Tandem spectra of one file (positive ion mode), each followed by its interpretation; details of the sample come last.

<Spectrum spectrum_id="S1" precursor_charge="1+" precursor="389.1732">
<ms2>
  <peak mz="371.1599" intensity="100" assignment="C20H23N2O5+ (loss of H2O)"/>
  <peak mz="301.1183" intensity="39" assignment="C16H17N2O4+ (loss of C4H8O2)"/>
  <peak mz="319.1287" intensity="37" assignment="C16H19N2O5+ (loss of C4H6O)"/>
  <peak mz="313.1182" intensity="27" assignment="C17H17N2O4+ (loss of C3H8O2)"/>
  <peak mz="389.1706" intensity="12" assignment="precursor"/>
  <peak mz="353.1491" intensity="11" assignment="C20H21N2O4+ (loss of 2 H2O)"/>
  <peak mz="303.1351" intensity="5" assignment="C16H19N2O4+ (loss of C4H6O2)"/>
  <peak mz="331.1283" intensity="4" assignment="C17H19N2O5+ (loss of C3H6O)"/>
  <peak mz="284.0917" intensity="2"/>
  <peak mz="273.1237" intensity="2"/>
  <peak mz="285.1245" intensity="1"/>
  <peak mz="295.1096" intensity="1"/>
</ms2>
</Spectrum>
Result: Ion formula probably C20H25N2O6+. Elutes at 1897 s.

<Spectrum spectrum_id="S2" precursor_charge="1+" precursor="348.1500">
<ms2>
  <peak mz="167.1069" intensity="100" assignment="C10H15O2+"/>
  <peak mz="122.0275" intensity="39" assignment="C3H8NO2S+"/>
  <peak mz="164.0376" intensity="18" assignment="C5H10NO3S+"/>
  <peak mz="139.1119" intensity="15" assignment="C9H15O+"/>
  <peak mz="83.0500" intensity="8" assignment="C5H7O+"/>
  <peak mz="121.1016" intensity="7" assignment="C9H13+"/>
  <peak mz="57.0708" intensity="7" assignment="C4H9+"/>
  <peak mz="118.0326" intensity="6" assignment="C4H8NOS+"/>
  <peak mz="185.1176" intensity="2"/>
  <peak mz="146.0277" intensity="2"/>
  <peak mz="76.0226" intensity="2"/>
  <peak mz="130.0504" intensity="2"/>
  <peak mz="111.0451" intensity="2"/>
  <peak mz="85.0654" intensity="2"/>
</ms2>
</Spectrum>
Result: Likely formula C15H25NO6S ([M+H]+, ion C15H26NO6S+). Class: Carboxylic acids and derivatives. Elutes at 1887 s.

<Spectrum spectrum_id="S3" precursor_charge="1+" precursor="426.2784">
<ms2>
  <peak mz="409.2495" intensity="100" assignment="C25H33N2O3+ (loss of NH3)"/>
  <peak mz="175.0865" intensity="88" assignment="C10H11N2O+"/>
  <peak mz="380.2696" intensity="88" assignment="C24H34N3O+ (loss of CH2O2)"/>
  <peak mz="408.2638" intensity="61" assignment="C25H34N3O2+ (loss of H2O)"/>
  <peak mz="234.1850" intensity="33" assignment="C15H24NO+"/>
  <peak mz="381.2538" intensity="32" assignment="C24H33N2O2+ (loss of CH3NO)"/>
  <peak mz="173.0921" intensity="29" assignment="C7H13N2O3+"/>
  <peak mz="226.0732" intensity="16" assignment="C13H10N2O2+•"/>
  <peak mz="174.0959" intensity="13"/>
  <peak mz="225.0695" intensity="12"/>
  <peak mz="116.0708" intensity="10" assignment="C5H10NO2+"/>
  <peak mz="177.0661" intensity="8" assignment="C9H9N2O2+"/>
  <peak mz="79.9393" intensity="8"/>
</ms2>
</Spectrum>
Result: Composition C25H36N3O3+; not identified further. Elutes at 1883 s.

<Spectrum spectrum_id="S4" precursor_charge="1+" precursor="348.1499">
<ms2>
  <peak mz="167.1068" intensity="100" assignment="C10H15O2+"/>
  <peak mz="122.0274" intensity="40" assignment="C3H8NO2S+"/>
  <peak mz="164.0375" intensity="18" assignment="C5H10NO3S+"/>
  <peak mz="139.1119" intensity="15" assignment="C9H15O+"/>
  <peak mz="83.0499" intensity="9" assignment="C5H7O+"/>
  <peak mz="57.0709" intensity="7" assignment="C4H9+"/>
  <peak mz="121.1018" intensity="6" assignment="C9H13+"/>
  <peak mz="118.0324" intensity="5" assignment="C4H8NOS+"/>
  <peak mz="76.0226" intensity="3"/>
  <peak mz="130.0498" intensity="2"/>
  <peak mz="185.1176" intensity="2"/>
  <peak mz="85.0656" intensity="2"/>
  <peak mz="225.0950" intensity="2"/>
  <peak mz="146.0274" intensity="1"/>
</ms2>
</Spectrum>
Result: Likely formula C15H25NO6S ([M+H]+, ion C15H26NO6S+). Class: Carboxylic acids and derivatives. Elutes at 1885 s.

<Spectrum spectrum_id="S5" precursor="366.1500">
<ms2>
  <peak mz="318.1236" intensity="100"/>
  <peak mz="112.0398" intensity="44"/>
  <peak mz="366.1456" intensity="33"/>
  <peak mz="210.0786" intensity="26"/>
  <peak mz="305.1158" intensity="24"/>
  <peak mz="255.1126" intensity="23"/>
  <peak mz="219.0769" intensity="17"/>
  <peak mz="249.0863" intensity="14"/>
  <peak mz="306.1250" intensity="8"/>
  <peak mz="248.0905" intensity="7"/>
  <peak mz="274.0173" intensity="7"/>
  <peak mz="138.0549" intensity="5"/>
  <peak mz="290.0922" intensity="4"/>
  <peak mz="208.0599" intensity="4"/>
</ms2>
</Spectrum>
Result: Not annotated. Elutes at 1885 s.

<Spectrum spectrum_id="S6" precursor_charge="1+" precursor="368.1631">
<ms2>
  <peak mz="308.1393" intensity="100" assignment="C18H18N3O2+ (loss of C2H4O2)"/>
  <peak mz="276.1133" intensity="46" assignment="C17H14N3O+ (loss of C3H8O3)"/>
  <peak mz="292.1081" intensity="30" assignment="C17H14N3O2+ (loss of C3H8O2)"/>
  <peak mz="233.1072" intensity="26" assignment="C16H13N2+"/>
  <peak mz="307.1316" intensity="24" assignment="C18H17N3O2+•"/>
  <peak mz="259.0866" intensity="23" assignment="C17H11N2O+"/>
  <peak mz="291.1129" intensity="17" assignment="C18H15N2O2+ (loss of C2H7NO2)"/>
  <peak mz="368.1609" intensity="17" assignment="precursor"/>
  <peak mz="130.0654" intensity="11" assignment="C9H8N+"/>
  <peak mz="190.0865" intensity="9" assignment="C11H12NO2+"/>
  <peak mz="172.0760" intensity="8" assignment="C11H10NO+"/>
  <peak mz="320.1393" intensity="8" assignment="C19H18N3O2+ (loss of CH4O2)"/>
  <peak mz="248.0943" intensity="8"/>
  <peak mz="264.1264" intensity="7"/>
</ms2>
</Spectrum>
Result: Likely formula C20H21N3O4 ([M+H]+, ion C20H22N3O4+). Elutes at 1886 s.

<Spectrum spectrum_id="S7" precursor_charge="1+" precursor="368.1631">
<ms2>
  <peak mz="308.1392" intensity="100" assignment="C18H18N3O2+ (loss of C2H4O2)"/>
  <peak mz="276.1133" intensity="48" assignment="C17H14N3O+ (loss of C3H8O3)"/>
  <peak mz="292.1080" intensity="31" assignment="C17H14N3O2+ (loss of C3H8O2)"/>
  <peak mz="233.1073" intensity="24" assignment="C16H13N2+"/>
  <peak mz="259.0864" intensity="23" assignment="C17H11N2O+"/>
  <peak mz="307.1313" intensity="22" assignment="C18H17N3O2+•"/>
  <peak mz="291.1128" intensity="21" assignment="C18H15N2O2+ (loss of C2H7NO2)"/>
  <peak mz="368.1609" intensity="17" assignment="precursor"/>
  <peak mz="130.0654" intensity="11" assignment="C9H8N+"/>
  <peak mz="190.0865" intensity="9" assignment="C11H12NO2+"/>
  <peak mz="172.0758" intensity="9" assignment="C11H10NO+"/>
  <peak mz="264.1256" intensity="8"/>
  <peak mz="263.1172" intensity="7" assignment="C17H15N2O+"/>
  <peak mz="320.1386" intensity="7" assignment="C19H18N3O2+ (loss of CH4O2)"/>
</ms2>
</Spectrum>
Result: Likely formula C20H21N3O4 ([M+H]+, ion C20H22N3O4+). Elutes at 1888 s.

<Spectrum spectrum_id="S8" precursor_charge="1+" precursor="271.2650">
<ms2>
  <peak mz="271.2631" intensity="100" assignment="precursor"/>
  <peak mz="57.0709" intensity="46" assignment="C4H9+"/>
  <peak mz="103.0759" intensity="38" assignment="C5H11O2+"/>
  <peak mz="71.0864" intensity="27" assignment="C5H11+"/>
  <peak mz="225.0692" intensity="24"/>
  <peak mz="225.1024" intensity="23"/>
  <peak mz="69.0708" intensity="18" assignment="C5H9+"/>
  <peak mz="83.0863" intensity="18" assignment="C6H11+"/>
  <peak mz="117.0915" intensity="17" assignment="C6H13O2+"/>
  <peak mz="85.1021" intensity="14" assignment="C6H13+"/>
  <peak mz="97.1020" intensity="13" assignment="C7H13+"/>
  <peak mz="95.0861" intensity="9" assignment="C7H11+"/>
  <peak mz="55.0554" intensity="9" assignment="C4H7+"/>
  <peak mz="81.0707" intensity="8" assignment="C6H9+"/>
</ms2>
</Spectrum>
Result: Likely formula C17H34O2 ([M+H]+, ion C17H35O2+). Class: Fatty Acyls. Elutes at 1884 s.
Ranked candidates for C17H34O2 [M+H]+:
- Methyl hexadecanoate, CCCCCCCCCCCCCCCC(=O)OC 0.38
- none of these 0.62

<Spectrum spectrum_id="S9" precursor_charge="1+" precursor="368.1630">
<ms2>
  <peak mz="308.1392" intensity="100" assignment="C18H18N3O2+ (loss of C2H4O2)"/>
  <peak mz="276.1132" intensity="41" assignment="C17H14N3O+ (loss of C3H8O3)"/>
  <peak mz="292.1081" intensity="31" assignment="C17H14N3O2+ (loss of C3H8O2)"/>
  <peak mz="307.1315" intensity="22" assignment="C18H17N3O2+•"/>
  <peak mz="233.1075" intensity="21" assignment="C16H13N2+"/>
  <peak mz="259.0866" intensity="20" assignment="C17H11N2O+"/>
  <peak mz="368.1598" intensity="17" assignment="precursor"/>
  <peak mz="291.1129" intensity="17" assignment="C18H15N2O2+ (loss of C2H7NO2)"/>
  <peak mz="130.0654" intensity="11" assignment="C9H8N+"/>
  <peak mz="172.0757" intensity="9" assignment="C11H10NO+"/>
  <peak mz="190.0866" intensity="8" assignment="C11H12NO2+"/>
  <peak mz="263.1176" intensity="7" assignment="C17H15N2O+"/>
  <peak mz="320.1389" intensity="7" assignment="C19H18N3O2+ (loss of CH4O2)"/>
  <peak mz="264.1250" intensity="7" assignment="C14H18NO4+"/>
</ms2>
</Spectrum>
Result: Likely formula C20H21N3O4 ([M+H]+, ion C20H22N3O4+). Elutes at 1897 s.

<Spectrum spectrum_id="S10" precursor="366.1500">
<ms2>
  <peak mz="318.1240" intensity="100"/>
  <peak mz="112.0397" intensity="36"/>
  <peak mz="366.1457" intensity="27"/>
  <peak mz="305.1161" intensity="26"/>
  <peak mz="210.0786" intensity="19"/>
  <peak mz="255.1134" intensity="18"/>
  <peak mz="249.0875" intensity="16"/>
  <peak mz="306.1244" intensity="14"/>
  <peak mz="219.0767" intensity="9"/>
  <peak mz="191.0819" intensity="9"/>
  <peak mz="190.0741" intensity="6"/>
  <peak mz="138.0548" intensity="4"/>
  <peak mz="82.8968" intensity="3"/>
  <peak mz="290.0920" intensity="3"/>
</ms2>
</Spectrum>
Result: No confident match or formula. Elutes at 1896 s.

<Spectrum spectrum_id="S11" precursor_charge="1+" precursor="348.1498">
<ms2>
  <peak mz="167.1067" intensity="100" assignment="C10H15O2+"/>
  <peak mz="122.0274" intensity="38" assignment="C3H8NO2S+"/>
  <peak mz="139.1118" intensity="15" assignment="C9H15O+"/>
  <peak mz="164.0376" intensity="14" assignment="C5H10NO3S+"/>
  <peak mz="83.0500" intensity="8" assignment="C5H7O+"/>
  <peak mz="57.0708" intensity="7" assignment="C4H9+"/>
  <peak mz="121.1014" intensity="7" assignment="C9H13+"/>
  <peak mz="76.0225" intensity="5" assignment="C2H6NS+"/>
  <peak mz="118.0326" intensity="4" assignment="C4H8NOS+"/>
  <peak mz="185.1177" intensity="2"/>
  <peak mz="111.0446" intensity="2"/>
  <peak mz="146.0270" intensity="2"/>
  <peak mz="57.0343" intensity="2"/>
  <peak mz="85.0655" intensity="2"/>
</ms2>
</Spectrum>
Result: Likely formula C15H25NO6S ([M+H]+, ion C15H26NO6S+). Class: Carboxylic acids and derivatives. Elutes at 1883 s.

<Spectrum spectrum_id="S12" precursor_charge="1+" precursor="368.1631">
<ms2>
  <peak mz="308.1392" intensity="100" assignment="C18H18N3O2+ (loss of C2H4O2)"/>
  <peak mz="276.1133" intensity="50" assignment="C17H14N3O+ (loss of C3H8O3)"/>
  <peak mz="292.1079" intensity="32" assignment="C17H14N3O2+ (loss of C3H8O2)"/>
  <peak mz="233.1076" intensity="24" assignment="C16H13N2+"/>
  <peak mz="307.1315" intensity="21" assignment="C18H17N3O2+•"/>
  <peak mz="259.0865" intensity="21" assignment="C17H11N2O+"/>
  <peak mz="291.1131" intensity="19" assignment="C18H15N2O2+ (loss of C2H7NO2)"/>
  <peak mz="368.1602" intensity="18" assignment="precursor"/>
  <peak mz="130.0654" intensity="10" assignment="C9H8N+"/>
  <peak mz="172.0757" intensity="9" assignment="C11H10NO+"/>
  <peak mz="263.1172" intensity="8" assignment="C17H15N2O+"/>
  <peak mz="264.1258" intensity="8"/>
  <peak mz="320.1400" intensity="8" assignment="C19H18N3O2+ (loss of CH4O2)"/>
  <peak mz="190.0857" intensity="7" assignment="C11H12NO2+"/>
</ms2>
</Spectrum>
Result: Likely formula C20H21N3O4 ([M+H]+, ion C20H22N3O4+). Elutes at 1884 s.

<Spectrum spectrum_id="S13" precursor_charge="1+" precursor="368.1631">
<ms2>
  <peak mz="308.1392" intensity="100" assignment="C18H18N3O2+ (loss of C2H4O2)"/>
  <peak mz="276.1132" intensity="44" assignment="C17H14N3O+ (loss of C3H8O3)"/>
  <peak mz="292.1080" intensity="29" assignment="C17H14N3O2+ (loss of C3H8O2)"/>
  <peak mz="307.1314" intensity="22" assignment="C18H17N3O2+•"/>
  <peak mz="233.1074" intensity="22" assignment="C16H13N2+"/>
  <peak mz="259.0866" intensity="21" assignment="C17H11N2O+"/>
  <peak mz="291.1127" intensity="17" assignment="C18H15N2O2+ (loss of C2H7NO2)"/>
  <peak mz="368.1601" intensity="15" assignment="precursor"/>
  <peak mz="130.0652" intensity="10" assignment="C9H8N+"/>
  <peak mz="172.0755" intensity="8" assignment="C11H10NO+"/>
  <peak mz="190.0867" intensity="7" assignment="C11H12NO2+"/>
  <peak mz="320.1395" intensity="7" assignment="C19H18N3O2+ (loss of CH4O2)"/>
  <peak mz="263.1185" intensity="6" assignment="C17H15N2O+"/>
  <peak mz="264.1257" intensity="6"/>
</ms2>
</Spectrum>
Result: Likely formula C20H21N3O4 ([M+H]+, ion C20H22N3O4+). Elutes at 1894 s.

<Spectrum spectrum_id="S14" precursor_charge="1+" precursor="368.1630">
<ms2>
  <peak mz="308.1393" intensity="100" assignment="C18H18N3O2+ (loss of C2H4O2)"/>
  <peak mz="276.1133" intensity="48" assignment="C17H14N3O+ (loss of C3H8O3)"/>
  <peak mz="292.1080" intensity="33" assignment="C17H14N3O2+ (loss of C3H8O2)"/>
  <peak mz="233.1074" intensity="24" assignment="C16H13N2+"/>
  <peak mz="307.1312" intensity="23" assignment="C18H17N3O2+•"/>
  <peak mz="259.0868" intensity="20" assignment="C17H11N2O+"/>
  <peak mz="368.1604" intensity="19" assignment="precursor"/>
  <peak mz="291.1128" intensity="18" assignment="C18H15N2O2+ (loss of C2H7NO2)"/>
  <peak mz="130.0654" intensity="11" assignment="C9H8N+"/>
  <peak mz="172.0759" intensity="9" assignment="C11H10NO+"/>
  <peak mz="190.0866" intensity="9" assignment="C11H12NO2+"/>
  <peak mz="264.1260" intensity="7"/>
  <peak mz="263.1180" intensity="7" assignment="C17H15N2O+"/>
  <peak mz="320.1391" intensity="7" assignment="C19H18N3O2+ (loss of CH4O2)"/>
</ms2>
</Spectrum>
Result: Likely formula C20H21N3O4 ([M+H]+, ion C20H22N3O4+). Elutes at 1890 s.

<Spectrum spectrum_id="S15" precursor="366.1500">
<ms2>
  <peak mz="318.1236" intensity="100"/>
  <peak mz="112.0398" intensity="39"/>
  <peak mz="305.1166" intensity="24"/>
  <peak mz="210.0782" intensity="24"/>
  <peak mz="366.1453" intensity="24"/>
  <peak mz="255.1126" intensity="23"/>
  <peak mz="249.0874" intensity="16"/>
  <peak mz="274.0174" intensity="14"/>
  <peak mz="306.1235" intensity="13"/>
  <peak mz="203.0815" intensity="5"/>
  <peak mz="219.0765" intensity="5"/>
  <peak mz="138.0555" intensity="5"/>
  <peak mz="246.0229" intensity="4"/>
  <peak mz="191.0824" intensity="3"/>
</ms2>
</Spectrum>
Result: No annotation. Elutes at 1888 s.

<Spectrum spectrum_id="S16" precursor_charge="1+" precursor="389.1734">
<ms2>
  <peak mz="371.1601" intensity="100" assignment="C20H23N2O5+ (loss of H2O)"/>
  <peak mz="301.1186" intensity="38" assignment="C16H17N2O4+ (loss of C4H8O2)"/>
  <peak mz="319.1286" intensity="36" assignment="C16H19N2O5+ (loss of C4H6O)"/>
  <peak mz="313.1187" intensity="27" assignment="C17H17N2O4+ (loss of C3H8O2)"/>
  <peak mz="353.1499" intensity="13" assignment="C20H21N2O4+ (loss of 2 H2O)"/>
  <peak mz="389.1712" intensity="13" assignment="precursor"/>
  <peak mz="303.1338" intensity="5" assignment="C16H19N2O4+ (loss of C4H6O2)"/>
  <peak mz="273.1230" intensity="2"/>
  <peak mz="331.1286" intensity="2"/>
  <peak mz="301.1523" intensity="1"/>
  <peak mz="363.6653" intensity="1"/>
  <peak mz="292.9510" intensity="1"/>
  <peak mz="223.0351" intensity="1"/>
  <peak mz="51.9150" intensity="1"/>
</ms2>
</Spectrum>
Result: Ion formula probably C20H25N2O6+. Elutes at 1889 s.

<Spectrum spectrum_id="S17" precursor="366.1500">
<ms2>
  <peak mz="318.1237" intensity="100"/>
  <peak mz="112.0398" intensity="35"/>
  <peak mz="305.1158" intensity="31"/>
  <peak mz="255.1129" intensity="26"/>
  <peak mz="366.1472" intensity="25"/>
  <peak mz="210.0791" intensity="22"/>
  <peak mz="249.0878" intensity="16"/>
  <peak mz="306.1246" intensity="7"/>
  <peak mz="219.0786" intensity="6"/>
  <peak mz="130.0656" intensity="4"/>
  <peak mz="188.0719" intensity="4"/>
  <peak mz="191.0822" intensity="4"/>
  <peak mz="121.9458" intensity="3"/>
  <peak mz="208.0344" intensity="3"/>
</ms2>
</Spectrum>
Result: No annotation. Elutes at 1897 s.

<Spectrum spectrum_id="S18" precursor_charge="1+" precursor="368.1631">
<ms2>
  <peak mz="308.1393" intensity="100" assignment="C18H18N3O2+ (loss of C2H4O2)"/>
  <peak mz="276.1133" intensity="44" assignment="C17H14N3O+ (loss of C3H8O3)"/>
  <peak mz="292.1081" intensity="34" assignment="C17H14N3O2+ (loss of C3H8O2)"/>
  <peak mz="233.1075" intensity="22" assignment="C16H13N2+"/>
  <peak mz="259.0869" intensity="22" assignment="C17H11N2O+"/>
  <peak mz="307.1314" intensity="22" assignment="C18H17N3O2+•"/>
  <peak mz="291.1126" intensity="17" assignment="C18H15N2O2+ (loss of C2H7NO2)"/>
  <peak mz="368.1604" intensity="17" assignment="precursor"/>
  <peak mz="130.0654" intensity="12" assignment="C9H8N+"/>
  <peak mz="263.1177" intensity="9" assignment="C17H15N2O+"/>
  <peak mz="190.0865" intensity="8" assignment="C11H12NO2+"/>
  <peak mz="264.1260" intensity="8"/>
  <peak mz="172.0759" intensity="8" assignment="C11H10NO+"/>
  <peak mz="248.0948" intensity="7"/>
</ms2>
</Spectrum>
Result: Likely formula C20H21N3O4 ([M+H]+, ion C20H22N3O4+). Elutes at 1889 s.

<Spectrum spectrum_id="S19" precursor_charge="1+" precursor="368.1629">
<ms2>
  <peak mz="308.1393" intensity="100" assignment="C18H18N3O2+ (loss of C2H4O2)"/>
  <peak mz="276.1132" intensity="47" assignment="C17H14N3O+ (loss of C3H8O3)"/>
  <peak mz="292.1079" intensity="31" assignment="C17H14N3O2+ (loss of C3H8O2)"/>
  <peak mz="259.0866" intensity="24" assignment="C17H11N2O+"/>
  <peak mz="233.1073" intensity="23" assignment="C16H13N2+"/>
  <peak mz="307.1316" intensity="23" assignment="C18H17N3O2+•"/>
  <peak mz="291.1127" intensity="18" assignment="C18H15N2O2+ (loss of C2H7NO2)"/>
  <peak mz="368.1602" intensity="16" assignment="precursor"/>
  <peak mz="130.0653" intensity="11" assignment="C9H8N+"/>
  <peak mz="172.0756" intensity="9" assignment="C11H10NO+"/>
  <peak mz="190.0862" intensity="8" assignment="C11H12NO2+"/>
  <peak mz="264.1253" intensity="8" assignment="C14H18NO4+"/>
  <peak mz="248.0940" intensity="7"/>
  <peak mz="320.1394" intensity="7" assignment="C19H18N3O2+ (loss of CH4O2)"/>
</ms2>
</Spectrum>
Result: Likely formula C20H21N3O4 ([M+H]+, ion C20H22N3O4+). Elutes at 1895 s.

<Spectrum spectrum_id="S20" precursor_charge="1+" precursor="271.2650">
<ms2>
  <peak mz="271.2633" intensity="100" assignment="precursor"/>
  <peak mz="57.0710" intensity="50" assignment="C4H9+"/>
  <peak mz="225.1024" intensity="41"/>
  <peak mz="103.0760" intensity="33" assignment="C5H11O2+"/>
  <peak mz="225.0696" intensity="31"/>
  <peak mz="71.0865" intensity="31" assignment="C5H11+"/>
  <peak mz="69.0709" intensity="20" assignment="C5H9+"/>
  <peak mz="117.0914" intensity="20" assignment="C6H13O2+"/>
  <peak mz="83.0863" intensity="17" assignment="C6H11+"/>
  <peak mz="85.1021" intensity="13" assignment="C6H13+"/>
  <peak mz="97.1020" intensity="11" assignment="C7H13+"/>
  <peak mz="55.0553" intensity="11" assignment="C4H7+"/>
  <peak mz="89.0605" intensity="8"/>
  <peak mz="95.0862" intensity="8" assignment="C7H11+"/>
</ms2>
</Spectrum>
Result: Likely formula C17H34O2 ([M+H]+, ion C17H35O2+). Class: Fatty Acyls. Elutes at 1886 s.

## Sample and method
Organism or sample type: Streptomyces coelicolor
Instrument: Diones UltiMate 3000
Preparation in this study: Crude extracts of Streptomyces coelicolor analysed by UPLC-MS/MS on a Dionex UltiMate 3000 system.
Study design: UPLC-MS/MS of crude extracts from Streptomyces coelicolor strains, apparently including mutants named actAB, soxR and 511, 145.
Data set: Streptomyces data August 2019
Tags: Streptomyces
